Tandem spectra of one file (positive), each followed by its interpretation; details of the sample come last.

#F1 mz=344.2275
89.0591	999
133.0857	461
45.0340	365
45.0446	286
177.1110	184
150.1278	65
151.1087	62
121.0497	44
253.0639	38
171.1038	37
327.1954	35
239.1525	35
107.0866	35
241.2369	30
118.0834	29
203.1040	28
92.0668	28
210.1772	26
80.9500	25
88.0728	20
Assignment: Best structure, with high confidence: heptaethylene glycol, OCCOCCOCCOCCOCCOCCOCCO (C14H30O8, [M+NH4]+).
Possible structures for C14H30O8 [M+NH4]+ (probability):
heptaethylene glycol, OCCOCCOCCOCCOCCOCCOCCO, p=0.95
none of these, p=0.05
Annotated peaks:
m/z 177.1110 C8H17O4+
m/z 150.1278 C10H16N+
m/z 133.0857 C6H13O3+
m/z 121.0497 C4H9O4+
m/z 89.0591 C4H9O2+
m/z 45.0340 C2H5O+

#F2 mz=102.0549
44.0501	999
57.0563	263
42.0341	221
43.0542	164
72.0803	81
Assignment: Likely formula C4H7NO2 ([M+H]+, ion C4H8NO2+).
Annotated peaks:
m/z 44.0501 C2H6N+ (loss of C2H2O2)
m/z 43.0542 C3H7+ (loss of CHNO2)
m/z 42.0341 C2H4N+ (loss of C2H4O2)

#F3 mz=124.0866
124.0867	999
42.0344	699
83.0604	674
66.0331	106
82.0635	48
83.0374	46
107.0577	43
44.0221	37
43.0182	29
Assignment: The ion is C6H10N3+.
Annotated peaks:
m/z 124.0867 C6H10N3+ (precursor)
m/z 83.0604 C4H7N2+ (loss of C2H3N)
m/z 66.0331 C4H4N+ (loss of C2H6N2)
m/z 42.0344 C2H4N+ (loss of C4H6N2)

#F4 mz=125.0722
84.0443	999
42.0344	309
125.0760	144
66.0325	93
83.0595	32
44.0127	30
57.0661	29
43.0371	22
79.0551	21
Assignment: The ion is C6H9N2O+.
Annotated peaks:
m/z 84.0443 C4H6NO+ (loss of C2H3N)
m/z 42.0344 C2H4N+ (loss of C4H5NO)

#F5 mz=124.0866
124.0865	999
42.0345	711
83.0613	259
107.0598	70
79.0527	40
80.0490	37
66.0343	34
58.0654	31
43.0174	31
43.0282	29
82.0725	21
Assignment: The ion is C6H10N3+.
Annotated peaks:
m/z 124.0865 C6H10N3+ (precursor)
m/z 107.0598 C6H7N2+ (loss of NH3)
m/z 83.0613 C4H7N2+ (loss of C2H3N)
m/z 80.0490 C5H6N+ (loss of CH4N2)
m/z 66.0343 C4H4N+ (loss of C2H6N2)
m/z 58.0654 C3H8N+ (loss of C3H2N2)
m/z 42.0345 C2H4N+ (loss of C4H6N2)

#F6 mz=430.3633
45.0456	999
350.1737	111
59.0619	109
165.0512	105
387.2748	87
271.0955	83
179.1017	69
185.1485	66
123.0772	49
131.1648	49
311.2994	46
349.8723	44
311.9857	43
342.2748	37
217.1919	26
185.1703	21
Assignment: Unassigned.

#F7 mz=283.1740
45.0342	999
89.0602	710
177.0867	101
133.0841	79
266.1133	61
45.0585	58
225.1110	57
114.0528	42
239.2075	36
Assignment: Best structure, with high confidence: Hexaethylene glycol, OCCOCCOCCOCCOCCOCCO (C12H26O7, [M+H]+).
Possible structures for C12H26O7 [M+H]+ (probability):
Hexaethylene glycol, OCCOCCOCCOCCOCCOCCO, p=0.95
none of these, p=0.05
Annotated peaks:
m/z 89.0602 C4H9O2+
m/z 45.0342 C2H5O+

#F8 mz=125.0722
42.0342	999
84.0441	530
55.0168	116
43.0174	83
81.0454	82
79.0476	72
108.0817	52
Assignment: The ion is C6H9N2O+.
Annotated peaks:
m/z 84.0441 C4H6NO+ (loss of C2H3N)
m/z 81.0454 C4H5N2+ (loss of C2H4O)
m/z 55.0168 C3H3O+ (loss of C3H6N2)
m/z 43.0174 C2H3O+ (loss of C4H6N2)
m/z 42.0342 C2H4N+ (loss of C4H5NO)

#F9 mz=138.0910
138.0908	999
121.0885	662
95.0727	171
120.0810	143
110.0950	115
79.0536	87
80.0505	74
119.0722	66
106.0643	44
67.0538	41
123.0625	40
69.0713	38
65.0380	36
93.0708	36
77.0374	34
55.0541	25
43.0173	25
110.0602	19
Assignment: Likely formula C8H11NO ([M+H]+, ion C8H12NO+).
Possible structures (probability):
2,4,6-Trimethylpyridine 1-oxide, Cc1cc(C)[n+]([O-])c(C)c1 as [M+H]+, p=0.25
1-hydroxy-2,4,5-trimethylpyridin-1-ium, Cc1cc(C)[n+](O)cc1C as [M]+, p=0.13
1-hydroxy-2,3,6-trimethylpyridin-1-ium, Cc1ccc(C)[n+](O)c1C as [M]+, p=0.09
1-hydroxy-2,3,4-trimethylpyridin-1-ium, Cc1cc[n+](O)c(C)c1C as [M]+, p=0.07
2,3,5-trimethyl-1-oxidopyridin-1-ium, Cc1cc(C)c(C)[n+]([O-])c1 as [M+H]+, p=0.04
none of these, p=0.42
Annotated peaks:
m/z 138.0908 C8H12NO+ (precursor)
m/z 121.0885 C8H11N+•
m/z 120.0810 C8H10N+ (loss of H2O)
m/z 119.0722 C8H9N+•
m/z 106.0643 C7H8N+ (loss of CH4O)
m/z 93.0708 C7H9+ (loss of CH3NO)
m/z 80.0505 C5H6N+ (loss of C3H6O)
m/z 79.0536 C6H7+ (loss of C2H5NO)
m/z 77.0374 C6H5+ (loss of C2H7NO)
m/z 67.0538 C5H7+ (loss of C3H5NO)
m/z 65.0380 C5H5+ (loss of C3H7NO)

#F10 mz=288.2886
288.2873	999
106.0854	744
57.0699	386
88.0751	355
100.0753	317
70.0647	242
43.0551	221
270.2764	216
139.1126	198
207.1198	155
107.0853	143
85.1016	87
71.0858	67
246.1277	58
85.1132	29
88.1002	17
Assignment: The ion is C17H38NO2+.
Annotated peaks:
m/z 288.2873 C17H38NO2+ (precursor)
m/z 139.1126 C9H15O+
m/z 107.0853 C8H11+
m/z 85.1016 C6H13+
m/z 71.0858 C5H11+
m/z 57.0699 C4H9+
m/z 43.0551 C3H7+

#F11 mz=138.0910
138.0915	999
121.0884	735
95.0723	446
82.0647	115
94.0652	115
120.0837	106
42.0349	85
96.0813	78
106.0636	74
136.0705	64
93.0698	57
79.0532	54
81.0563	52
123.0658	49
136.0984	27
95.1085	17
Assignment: Likely formula C8H11NO ([M+H]+, ion C8H12NO+).
Annotated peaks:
m/z 138.0915 C8H12NO+ (precursor)
m/z 121.0884 C8H11N+•
m/z 96.0813 C6H10N+ (loss of C2H2O)
m/z 94.0652 C6H8N+ (loss of C2H4O)
m/z 93.0698 C7H9+ (loss of CH3NO)
m/z 82.0647 C5H8N+ (loss of C3H4O)
m/z 79.0532 C6H7+ (loss of C2H5NO)

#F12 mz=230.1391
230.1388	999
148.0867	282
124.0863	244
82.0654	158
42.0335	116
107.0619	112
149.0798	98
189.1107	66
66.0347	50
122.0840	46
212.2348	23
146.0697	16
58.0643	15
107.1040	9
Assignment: The ion is C12H16N5+.
Annotated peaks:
m/z 230.1388 C12H16N5+ (precursor)
m/z 148.0867 C8H10N3+ (loss of C4H6N2)
m/z 124.0863 C6H10N3+
m/z 122.0840 C7H10N2+•
m/z 82.0654 C5H8N+
m/z 66.0347 C4H4N+
m/z 58.0643 C3H8N+
m/z 42.0335 C2H4N+

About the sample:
Sample origin: Homo sapiens
Acquired on: 6545 Q-TOF LC/MS
Title: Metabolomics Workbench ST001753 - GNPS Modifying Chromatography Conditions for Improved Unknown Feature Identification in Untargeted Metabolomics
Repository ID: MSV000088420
